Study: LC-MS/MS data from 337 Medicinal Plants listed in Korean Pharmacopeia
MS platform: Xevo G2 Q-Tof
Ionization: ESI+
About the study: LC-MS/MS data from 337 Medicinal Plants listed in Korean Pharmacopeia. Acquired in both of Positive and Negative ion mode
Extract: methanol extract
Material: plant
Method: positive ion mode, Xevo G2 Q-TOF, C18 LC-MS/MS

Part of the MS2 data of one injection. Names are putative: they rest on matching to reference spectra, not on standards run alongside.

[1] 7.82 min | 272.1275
1) 115.052 | 1000 (C9H7+ (loss of C7H11NO3))
2) 116.058 | 72
3) 117.064 | 41
4) 135.043 | 593 (C8H7O2+ (loss of C8H11NO))
5) 143.047 | 325 (C10H7O+ (loss of C6H11NO2))
6) 144.054 | 82
7) 145.060 | 44
8) 171.044 | 405 (C11H7O2+ (loss of C5H11NO))
9) 172.052 | 38
10) 173.058 | 85 (C11H9O2+ (piece *C=CC=Cc1ccc2c(c1)OCO2))
11) 201.053 | 391 (C12H9O3+ (piece *C(=O)C=CC=Cc1ccc2c(c1)OCO2))
12) 202.059 | 57
Annotation: Neutral formula C16H17NO3 ([M+H]+); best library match Piperyline, SMILES O=C(C=CC=Cc1ccc2c(c1)OCO2)N1CCCC1. Compound class: Organoheterocyclic compounds / Benzodioxoles.

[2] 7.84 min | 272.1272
1) 115.049 | 316
2) 115.054 | 1000 (C9H7+ (loss of C7H11NO3))
3) 116.059 | 82
4) 135.041 | 606
5) 135.047 | 217
6) 143.048 | 697 (C10H7O+ (loss of C6H11NO2))
7) 145.065 | 75 (C10H9O+ (loss of C6H9NO2))
8) 159.042 | 127 (C10H7O2+ (loss of C6H11NO))
9) 160.042 | 67
10) 171.044 | 373 (C11H7O2+ (loss of C5H11NO))
11) 172.046 | 86
12) 173.060 | 129 (C11H9O2+ (loss of C5H9NO))
13) 201.055 | 678 (C12H9O3+ (loss of C4H9N))
14) 202.060 | 87
Annotation: C16H17NO3, [M+H]+: Piperyline or an isomer (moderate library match). O1COc2cc(C=CC=CC(=O)N3CCCC3)ccc21

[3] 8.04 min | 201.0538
1) 103.052 | 31
2) 115.053 | 1000 (C9H7+ (loss of C3H2O3))
3) 116.057 | 110
4) 135.044 | 37
5) 143.048 | 122 (C10H7O+ (loss of C2H2O2))
6) 171.042 | 43 (C11H7O2+ (loss of CH2O))
7) 201.053 | 37 (precursor)
Annotation: The ion is C12H9O3+. Class: Benzodioxoles. Confidence 1.00.

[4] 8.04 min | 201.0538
1) 115.053 | 1000 (C9H7+ (loss of C3H2O3))
2) 116.057 | 111
3) 143.048 | 135 (C10H7O+ (loss of C2H2O2))
4) 171.040 | 37
Annotation: The ion is C12H9O3+. Confidence 1.00.

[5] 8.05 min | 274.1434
1) 115.053 | 396 (C9H7+ (loss of C7H13NO3))
2) 116.057 | 46
3) 117.067 | 46
4) 135.042 | 1000 (C8H7O2+ (loss of C8H13NO))
5) 136.046 | 127
6) 143.047 | 180 (C10H7O+ (loss of C6H13NO2))
7) 143.054 | 67
8) 159.041 | 34
9) 171.042 | 91 (C11H7O2+ (loss of C5H13NO))
10) 201.053 | 201 (C12H9O3+ (piece *C(=O)C=CC=Cc1ccc2c(c1)OCO2))
11) 202.058 | 33
Annotation: Putatively Piperlonguminine (C16H19NO3, [M+H]+): CC(C)CNC(=O)C=CC=Cc1ccc2c(c1)OCO2
